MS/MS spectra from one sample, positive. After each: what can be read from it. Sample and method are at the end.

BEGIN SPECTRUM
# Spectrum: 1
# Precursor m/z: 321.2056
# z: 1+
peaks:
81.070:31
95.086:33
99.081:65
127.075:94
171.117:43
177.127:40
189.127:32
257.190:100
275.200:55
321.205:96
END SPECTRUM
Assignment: The ion is C19H29O4+. Confidence 0.99. Retention time: 4.1 min.

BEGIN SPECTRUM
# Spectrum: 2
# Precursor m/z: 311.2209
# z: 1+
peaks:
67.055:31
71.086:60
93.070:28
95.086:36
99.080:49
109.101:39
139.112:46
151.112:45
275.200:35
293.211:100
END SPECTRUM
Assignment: The ion is C18H31O4+. Confidence 1.00. Retention time: 4.1 min.

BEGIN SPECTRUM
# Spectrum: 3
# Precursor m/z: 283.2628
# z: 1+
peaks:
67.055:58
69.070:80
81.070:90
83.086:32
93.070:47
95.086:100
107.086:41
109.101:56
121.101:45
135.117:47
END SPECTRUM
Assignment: Assigned ions: 95.086 C7H11+, 81.070 C6H9+. C18H35O2+; most likely C18H34O2 as [M+H]+. No structure assigned. Confidence 0.79. Retention time: 4.1 min.

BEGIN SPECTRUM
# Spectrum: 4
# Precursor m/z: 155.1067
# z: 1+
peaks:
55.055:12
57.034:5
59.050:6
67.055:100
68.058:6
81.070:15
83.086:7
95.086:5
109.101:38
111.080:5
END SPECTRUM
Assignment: The ion is C9H15O2+. Confidence 1.00. Retention time: 4.2 min.

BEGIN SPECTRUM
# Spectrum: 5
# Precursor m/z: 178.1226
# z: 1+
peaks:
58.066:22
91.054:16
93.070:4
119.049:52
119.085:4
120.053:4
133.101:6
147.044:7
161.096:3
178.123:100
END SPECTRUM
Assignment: The ion is C11H16NO+. Confidence 1.00. Retention time: 4.2 min.
Candidates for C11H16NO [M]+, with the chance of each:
  (2-formylphenyl)methyl-trimethylazanium, C[N+](C)(C)Cc1ccccc1C=O (0.16)
  trimethyl(phenacyl)azanium, C[N+](C)(C)CC(=O)c1ccccc1 (0.09)
  (3-formylphenyl)methyl-trimethylazanium, C[N+](C)(C)Cc1cccc(C=O)c1 (0.06)
  not listed (0.69)

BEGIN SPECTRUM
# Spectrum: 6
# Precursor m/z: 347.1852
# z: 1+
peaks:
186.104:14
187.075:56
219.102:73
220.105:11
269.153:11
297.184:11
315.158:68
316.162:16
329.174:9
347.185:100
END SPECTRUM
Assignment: The ion is C20H27O5+. Confidence 1.00. Retention time: 4.2 min.

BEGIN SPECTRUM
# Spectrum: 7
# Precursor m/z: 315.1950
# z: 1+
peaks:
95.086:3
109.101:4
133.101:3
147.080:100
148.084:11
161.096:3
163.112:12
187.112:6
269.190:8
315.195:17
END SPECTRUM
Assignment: Assigned ions: 163.112 C11H15O+, 147.080 C10H11O+. The ion is C20H27O3+. Confidence 1.00. Retention time: 4.2 min.

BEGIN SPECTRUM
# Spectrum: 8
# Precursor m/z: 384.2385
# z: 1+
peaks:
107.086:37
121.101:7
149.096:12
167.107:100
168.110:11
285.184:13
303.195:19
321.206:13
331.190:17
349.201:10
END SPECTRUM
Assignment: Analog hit: 9-hydroxy-7-(2-hydroxypropan-2-yl)-1,4a-dimethyl-2,3,4,9,10,10a-hexahydrophenanthrene-1-carboxylic acid | CC(C)(O)c1ccc2c(c1)C(O)CC1C(C)(C(=O)O)CCCC21C | [M+NH4]+ | delta +34.0055 | +H2O2. Likely C20H30O6, observed as [M+NH4]+. Reads as two hydroxyls across a double bond. The link is tentative. Retention time: 4.2 min.

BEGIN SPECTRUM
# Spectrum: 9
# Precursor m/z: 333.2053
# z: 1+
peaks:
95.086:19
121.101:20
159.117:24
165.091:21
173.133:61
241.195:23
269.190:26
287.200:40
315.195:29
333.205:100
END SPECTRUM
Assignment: Main product ions: 315.195 C20H27O3+, 287.200 C19H27O2+, 269.190 C19H25O+, 241.195 C18H25+, 173.133 C13H17+, 159.117 C12H15+. The ion is C20H29O4+. Likely class: Prenol lipids. Confidence 1.00. Retention time: 4.3 min.

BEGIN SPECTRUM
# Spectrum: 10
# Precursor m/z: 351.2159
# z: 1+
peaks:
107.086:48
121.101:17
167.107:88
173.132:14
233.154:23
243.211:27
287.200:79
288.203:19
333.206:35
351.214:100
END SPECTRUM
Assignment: The ion is C20H31O5+. Confidence 1.00. Retention time: 4.3 min.

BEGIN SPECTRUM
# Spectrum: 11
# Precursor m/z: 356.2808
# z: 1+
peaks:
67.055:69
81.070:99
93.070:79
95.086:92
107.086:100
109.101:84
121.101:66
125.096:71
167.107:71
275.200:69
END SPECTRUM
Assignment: C20H38NO4+; most likely C20H34O4 as [M+NH4]+. No structure assigned. Confidence 0.92. Retention time: 4.3 min.

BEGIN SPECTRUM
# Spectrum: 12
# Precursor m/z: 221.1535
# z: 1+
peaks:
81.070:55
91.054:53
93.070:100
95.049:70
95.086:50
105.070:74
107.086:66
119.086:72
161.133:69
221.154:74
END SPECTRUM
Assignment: The ion is C14H21O2+. Confidence 1.00. Retention time: 4.3 min.

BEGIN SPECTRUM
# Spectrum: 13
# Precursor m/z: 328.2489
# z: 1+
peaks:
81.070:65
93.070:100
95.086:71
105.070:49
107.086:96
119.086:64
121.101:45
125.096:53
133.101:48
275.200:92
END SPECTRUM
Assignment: C18H34NO4+; most likely C18H30O4 as [M+NH4]+. No structure assigned. Confidence 0.99. Retention time: 4.4 min.

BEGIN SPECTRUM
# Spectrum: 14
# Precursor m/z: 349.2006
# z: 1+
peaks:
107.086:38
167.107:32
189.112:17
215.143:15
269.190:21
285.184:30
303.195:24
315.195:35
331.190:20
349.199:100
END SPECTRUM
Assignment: The ion is C20H29O5+. Confidence 1.00. Retention time: 4.4 min.

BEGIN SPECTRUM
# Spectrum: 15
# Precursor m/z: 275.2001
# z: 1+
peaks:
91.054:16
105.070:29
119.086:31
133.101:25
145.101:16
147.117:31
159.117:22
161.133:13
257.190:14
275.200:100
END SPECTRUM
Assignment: The ion is C18H27O2+. Likely class: Fatty Acyls. Confidence 1.00. Retention time: 4.4 min.

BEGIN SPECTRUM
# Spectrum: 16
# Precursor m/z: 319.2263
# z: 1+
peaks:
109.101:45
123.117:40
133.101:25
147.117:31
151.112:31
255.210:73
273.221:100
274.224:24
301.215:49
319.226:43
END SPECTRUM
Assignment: The ion is C20H31O3+. Likely class: Prenol lipids. Confidence 1.00. Retention time: 4.4 min.

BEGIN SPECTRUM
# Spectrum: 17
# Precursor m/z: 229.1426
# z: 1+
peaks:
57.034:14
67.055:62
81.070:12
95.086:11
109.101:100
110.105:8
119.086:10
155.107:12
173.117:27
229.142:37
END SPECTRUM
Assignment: C12H21O4+; most likely C12H20O4 as [M+H]+. No structure assigned. Confidence 0.94. Retention time: 4.4 min.

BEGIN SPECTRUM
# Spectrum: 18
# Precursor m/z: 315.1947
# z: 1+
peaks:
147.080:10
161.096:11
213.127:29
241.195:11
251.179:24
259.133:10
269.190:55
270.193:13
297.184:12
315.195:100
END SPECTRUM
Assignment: Assigned ions: 269.190 C19H25O+, 251.179 C19H23+, 213.127 C15H17O+. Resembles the [M+H-H2O]+ spectrum of 7-hydroxy-1,4a-dimethyl-9-oxo-7-propan-2-yl-2,3,4,4b,5,6,10,10a-octahydrophenanthrene-1-carboxylic acid (CC(C)C1(O)C=C2C(=O)CC3C(C)(C(=O)O)CCCC3(C)C2CC1, m/z 317.2111); the precursor differs by -H2. That gives C20H27O3+. The formula is firmer than the structure. May be an in-source fragment of scan 14. Retention time: 4.4 min.

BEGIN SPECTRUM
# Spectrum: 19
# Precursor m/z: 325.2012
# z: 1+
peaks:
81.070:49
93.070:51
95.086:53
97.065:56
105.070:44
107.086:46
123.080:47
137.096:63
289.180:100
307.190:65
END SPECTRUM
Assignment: Fragments: 307.190 C18H27O4+, 289.180 C18H25O3+, 137.096 C9H13O+, 97.065 C6H9O+, 95.086 C7H11+, 93.070 C7H9+. C18H29O5+; most likely C18H28O5 as [M+H]+. No structure assigned. Confidence 0.82. Retention time: 4.4 min.

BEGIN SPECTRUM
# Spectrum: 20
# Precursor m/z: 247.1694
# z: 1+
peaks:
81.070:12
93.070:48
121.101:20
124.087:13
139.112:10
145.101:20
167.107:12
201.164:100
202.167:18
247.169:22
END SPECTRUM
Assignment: The ion is C16H23O2+. Confidence 1.00. Retention time: 4.4 min.

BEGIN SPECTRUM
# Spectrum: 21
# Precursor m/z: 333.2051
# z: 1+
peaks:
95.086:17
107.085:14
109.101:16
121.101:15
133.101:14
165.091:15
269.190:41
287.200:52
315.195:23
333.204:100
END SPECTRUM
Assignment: The ion is C20H29O4+. Confidence 1.00. Retention time: 4.5 min.

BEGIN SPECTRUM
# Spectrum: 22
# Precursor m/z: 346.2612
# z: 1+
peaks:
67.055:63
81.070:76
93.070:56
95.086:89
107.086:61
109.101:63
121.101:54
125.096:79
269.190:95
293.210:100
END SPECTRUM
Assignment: C18H36NO5+; most likely C18H32O5 as [M+NH4]+. No structure assigned. Confidence 0.94. Retention time: 4.5 min.

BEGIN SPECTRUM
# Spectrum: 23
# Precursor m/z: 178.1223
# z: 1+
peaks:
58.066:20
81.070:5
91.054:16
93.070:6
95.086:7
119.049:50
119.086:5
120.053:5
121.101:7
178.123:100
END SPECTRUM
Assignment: The ion is C11H16NO+. Confidence 1.00. Retention time: 4.5 min.
Candidates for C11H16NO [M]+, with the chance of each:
  (2-formylphenyl)methyl-trimethylazanium, C[N+](C)(C)Cc1ccccc1C=O (0.16)
  trimethyl(phenacyl)azanium, C[N+](C)(C)CC(=O)c1ccccc1 (0.09)
  (3-formylphenyl)methyl-trimethylazanium, C[N+](C)(C)Cc1cccc(C=O)c1 (0.06)
  not listed (0.69)

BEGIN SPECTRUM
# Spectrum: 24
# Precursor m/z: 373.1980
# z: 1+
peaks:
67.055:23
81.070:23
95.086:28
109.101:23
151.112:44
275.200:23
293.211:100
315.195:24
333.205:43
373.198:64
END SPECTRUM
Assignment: The ion is C20H30NaO5+. Another ion of the same compound would help confirm this. Confidence 0.95. Retention time: 4.5 min.

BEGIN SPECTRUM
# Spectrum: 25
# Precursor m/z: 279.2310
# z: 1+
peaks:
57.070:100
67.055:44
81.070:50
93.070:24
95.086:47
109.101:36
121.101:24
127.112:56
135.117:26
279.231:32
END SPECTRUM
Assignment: Peaks explained: 127.112 C8H15O+, 95.086 C7H11+, 81.070 C6H9+, 57.070 C4H9+. The ion is C18H31O2+. Confidence 1.00. Retention time: 4.6 min.

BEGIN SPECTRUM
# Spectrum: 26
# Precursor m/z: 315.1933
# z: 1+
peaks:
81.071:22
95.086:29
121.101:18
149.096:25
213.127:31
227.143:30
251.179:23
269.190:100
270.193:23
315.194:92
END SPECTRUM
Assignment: The ion is C20H27O3+. Likely class: Prenol lipids. Confidence 1.00. Retention time: 4.6 min.

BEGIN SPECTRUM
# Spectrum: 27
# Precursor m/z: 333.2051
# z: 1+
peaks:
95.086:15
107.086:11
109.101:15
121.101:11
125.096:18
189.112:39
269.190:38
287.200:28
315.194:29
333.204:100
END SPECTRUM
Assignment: Assigned ions: 315.194 C20H27O3+, 269.190 C19H25O+, 189.112 C9H17O4+. The ion is C20H29O4+. Confidence 1.00. Retention time: 4.6 min.

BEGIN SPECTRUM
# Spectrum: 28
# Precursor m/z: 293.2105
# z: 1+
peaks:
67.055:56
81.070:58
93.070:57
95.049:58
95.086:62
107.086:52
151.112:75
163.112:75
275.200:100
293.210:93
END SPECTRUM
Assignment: Fragments: 275.200 C18H27O2+, 163.112 C11H15O+, 151.112 C10H15O+. The ion is C18H29O3+. Likely class: Fatty Acyls. Confidence 1.00. Retention time: 4.6 min.

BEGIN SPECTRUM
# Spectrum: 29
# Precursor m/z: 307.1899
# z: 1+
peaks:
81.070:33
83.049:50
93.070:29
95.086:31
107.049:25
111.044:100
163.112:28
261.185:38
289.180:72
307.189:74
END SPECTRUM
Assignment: Main product ions: 289.180 C18H25O3+, 111.044 C6H7O2+, 83.049 C5H7O+. The ion is C18H27O4+. Confidence 0.99. Retention time: 4.6 min.

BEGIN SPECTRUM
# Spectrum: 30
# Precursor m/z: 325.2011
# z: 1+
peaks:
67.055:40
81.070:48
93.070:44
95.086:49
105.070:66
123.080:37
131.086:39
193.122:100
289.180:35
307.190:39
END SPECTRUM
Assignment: Peaks explained: 193.122 C12H17O2+, 105.070 C8H9+, 95.086 C7H11+. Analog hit: FA 18:2;O3 | [M+H-2H2O]+ | delta +31.9898 | +O2. That gives C18H29O5+. Treat the relationship as a lead only. Retention time: 4.7 min.

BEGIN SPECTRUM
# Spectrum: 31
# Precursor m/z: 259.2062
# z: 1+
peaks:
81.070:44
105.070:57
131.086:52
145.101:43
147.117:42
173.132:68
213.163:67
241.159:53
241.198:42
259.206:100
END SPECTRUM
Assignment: The ion is C18H27O+. Confidence 1.00. Retention time: 4.7 min.

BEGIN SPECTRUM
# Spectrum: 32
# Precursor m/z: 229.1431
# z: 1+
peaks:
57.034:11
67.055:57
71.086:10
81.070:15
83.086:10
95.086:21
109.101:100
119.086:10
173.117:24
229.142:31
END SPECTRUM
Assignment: Fragments: 173.117 C9H17O3+, 109.101 C8H13+, 95.086 C7H11+, 67.055 C5H7+. C12H21O4+; most likely C12H20O4 as [M+H]+. No structure assigned. Confidence 0.93. Retention time: 4.7 min.

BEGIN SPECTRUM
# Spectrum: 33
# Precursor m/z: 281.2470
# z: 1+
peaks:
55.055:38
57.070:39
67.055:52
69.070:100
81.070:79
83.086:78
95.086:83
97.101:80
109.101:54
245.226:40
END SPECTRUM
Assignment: Fragment formulas: 109.101 C8H13+, 97.101 C7H13+, 95.086 C7H11+, 83.086 C6H11+, 81.070 C6H9+, 69.070 C5H9+. The ion is C18H33O2+. Likely class: Fatty Acyls. Confidence 1.00. Retention time: 4.7 min.

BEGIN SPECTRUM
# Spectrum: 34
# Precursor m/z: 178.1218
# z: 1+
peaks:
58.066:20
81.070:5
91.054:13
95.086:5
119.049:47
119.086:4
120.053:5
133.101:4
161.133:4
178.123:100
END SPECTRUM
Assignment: Fragment formulas: 119.049 C8H7O+, 91.054 C7H7+, 58.066 C3H8N+. The ion is C11H16NO+. Confidence 1.00. Retention time: 4.7 min.
Candidates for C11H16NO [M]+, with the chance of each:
  (2-formylphenyl)methyl-trimethylazanium, C[N+](C)(C)Cc1ccccc1C=O (0.16)
  trimethyl(phenacyl)azanium, C[N+](C)(C)CC(=O)c1ccccc1 (0.09)
  (3-formylphenyl)methyl-trimethylazanium, C[N+](C)(C)Cc1cccc(C=O)c1 (0.06)
  not listed (0.69)

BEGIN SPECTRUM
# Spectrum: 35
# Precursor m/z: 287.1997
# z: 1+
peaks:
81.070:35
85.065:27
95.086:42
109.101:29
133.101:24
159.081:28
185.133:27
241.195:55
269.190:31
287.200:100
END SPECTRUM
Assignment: Fragment formulas: 269.190 C19H25O+, 241.195 C18H25+, 159.081 C11H11O+, 109.101 C8H13+, 95.086 C7H11+, 81.070 C6H9+. The ion is C19H27O2+. Confidence 1.00. Retention time: 4.7 min.

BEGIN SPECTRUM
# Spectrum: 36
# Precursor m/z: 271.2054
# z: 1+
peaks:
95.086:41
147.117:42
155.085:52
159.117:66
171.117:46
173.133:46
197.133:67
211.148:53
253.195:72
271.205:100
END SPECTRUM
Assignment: The ion is C19H27O+. Likely class: Steroids and steroid derivatives. Confidence 1.00. Retention time: 4.7 min.

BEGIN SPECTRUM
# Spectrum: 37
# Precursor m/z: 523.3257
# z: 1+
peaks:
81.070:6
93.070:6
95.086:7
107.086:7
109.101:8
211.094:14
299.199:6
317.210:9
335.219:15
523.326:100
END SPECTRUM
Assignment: The ion is C29H47O8+. Another ion of the same compound would help confirm this. Confidence 0.94. Retention time: 4.7 min.

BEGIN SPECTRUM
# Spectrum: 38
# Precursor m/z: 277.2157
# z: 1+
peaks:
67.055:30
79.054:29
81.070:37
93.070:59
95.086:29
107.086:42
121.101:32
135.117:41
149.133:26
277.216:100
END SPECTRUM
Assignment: The ion is C18H29O2+. Confidence 1.00. Retention time: 4.8 min.

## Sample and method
Sample origin: Mus musculus
MS platform: Q Exactive
Preparation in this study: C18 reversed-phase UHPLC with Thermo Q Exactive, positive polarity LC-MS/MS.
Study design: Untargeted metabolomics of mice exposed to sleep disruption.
Sample metadata: strain: C57BL/6N; treatment: sleep disruption (group not specified); method: C18 reversed-phase UHPLC, positive mode, Q Exactive
Study: ONR MouseStudy
Repository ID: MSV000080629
